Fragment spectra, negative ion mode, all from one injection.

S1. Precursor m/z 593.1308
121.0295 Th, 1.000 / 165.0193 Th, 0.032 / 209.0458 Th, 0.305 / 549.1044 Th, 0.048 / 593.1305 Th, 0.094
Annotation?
Likely formula C30H26O13 ([M-H]-, ion C30H25O13-). Energy setting: 27.5.
Ranked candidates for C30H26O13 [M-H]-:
- O=C(O)c1ccc(C(=O)OCCOC(=O)c2ccc(C(=O)OCCOC(=O)c3ccc(C(=O)OCCO)cc3)cc2)cc1: 29%
- none of these: 71%
Assigned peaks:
- m/z 593.1305 C30H25O13- precursor
- m/z 549.1044 C28H21O12- (C2H4O lost)
- m/z 209.0458 C10H9O5-
- m/z 121.0295 C7H5O2-

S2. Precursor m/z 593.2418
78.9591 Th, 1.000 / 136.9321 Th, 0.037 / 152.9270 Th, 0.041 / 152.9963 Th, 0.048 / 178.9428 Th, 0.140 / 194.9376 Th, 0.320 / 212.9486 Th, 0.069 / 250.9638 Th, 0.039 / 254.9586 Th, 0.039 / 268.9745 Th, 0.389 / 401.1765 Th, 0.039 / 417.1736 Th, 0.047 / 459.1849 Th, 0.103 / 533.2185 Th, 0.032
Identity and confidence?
No confident match or formula. Energy setting: 27.5.

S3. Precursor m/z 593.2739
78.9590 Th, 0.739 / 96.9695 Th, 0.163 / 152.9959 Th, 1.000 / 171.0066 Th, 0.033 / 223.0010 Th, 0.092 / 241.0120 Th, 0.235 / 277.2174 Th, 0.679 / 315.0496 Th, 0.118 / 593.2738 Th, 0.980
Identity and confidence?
Lipid: LPI 18:3 (C27H47O12P, [M-H]-). Energy setting: 27.5.
Assigned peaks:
- m/z 593.2738 C27H46O12P- precursor
- m/z 315.0496 C16H11O7-
- m/z 277.2174 C18H29O2-
- m/z 241.0120 C6H10O8P-
- m/z 223.0010 C6H8O7P-
- m/z 152.9959 C3H6O5P-
- m/z 96.9695 H2O4P-
- m/z 78.9590 O3P-

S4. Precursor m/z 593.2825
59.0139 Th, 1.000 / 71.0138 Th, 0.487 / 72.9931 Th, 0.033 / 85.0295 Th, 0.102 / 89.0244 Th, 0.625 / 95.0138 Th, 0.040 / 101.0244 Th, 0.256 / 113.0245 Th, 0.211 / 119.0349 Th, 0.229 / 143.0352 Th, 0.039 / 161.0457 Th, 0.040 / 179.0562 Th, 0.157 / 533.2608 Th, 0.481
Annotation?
Ion formula C27H45O14-; adduct and structure open. Energy setting: 27.5.
Assigned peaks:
- m/z 533.2608 C25H41O12- (C2H4O2 lost)
- m/z 179.0562 C6H11O6-
- m/z 161.0457 C6H9O5-
- m/z 119.0349 C4H7O4-
- m/z 113.0245 C5H5O3-
- m/z 101.0244 C4H5O3-
- m/z 95.0138 C5H3O2-
- m/z 89.0244 C3H5O3-
- m/z 85.0295 C4H5O2-
- m/z 71.0138 C3H3O2-
- m/z 59.0139 C2H3O2-

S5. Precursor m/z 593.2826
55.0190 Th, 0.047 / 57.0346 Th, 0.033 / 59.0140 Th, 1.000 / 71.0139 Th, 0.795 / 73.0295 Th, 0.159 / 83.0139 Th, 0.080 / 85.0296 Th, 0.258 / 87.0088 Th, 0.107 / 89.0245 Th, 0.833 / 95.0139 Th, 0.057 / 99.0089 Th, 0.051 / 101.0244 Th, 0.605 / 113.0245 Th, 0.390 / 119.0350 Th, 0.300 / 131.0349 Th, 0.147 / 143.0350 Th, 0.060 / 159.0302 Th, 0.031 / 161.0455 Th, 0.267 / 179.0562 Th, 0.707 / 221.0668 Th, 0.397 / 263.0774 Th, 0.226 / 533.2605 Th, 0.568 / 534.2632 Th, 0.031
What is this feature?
Ion formula C27H45O14-; adduct and structure open. Energy setting: 27.5.
Assigned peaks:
- m/z 533.2605 C25H41O12- (C2H4O2 lost)
- m/z 263.0774 C10H15O8-
- m/z 221.0668 C8H13O7-
- m/z 179.0562 C6H11O6-
- m/z 161.0455 C6H9O5-
- m/z 143.0350 C6H7O4-
- m/z 131.0349 C5H7O4-
- m/z 119.0350 C4H7O4-
- m/z 113.0245 C5H5O3-
- m/z 101.0244 C4H5O3-
- m/z 99.0089 C4H3O3-
- m/z 95.0139 C5H3O2-
- m/z 89.0245 C3H5O3-
- m/z 87.0088 C3H3O3-
- m/z 85.0296 C4H5O2-
- m/z 83.0139 C4H3O2-
- m/z 73.0295 C3H5O2-
- m/z 71.0139 C3H3O2-
- m/z 59.0140 C2H3O2-
- m/z 55.0190 C3H3O-

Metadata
Source given for the study: Manihot esculenta
MS platform: Q Exactive
Project: Reference metabolome of Manihot esculenta, several tissues, redundant spectra removed
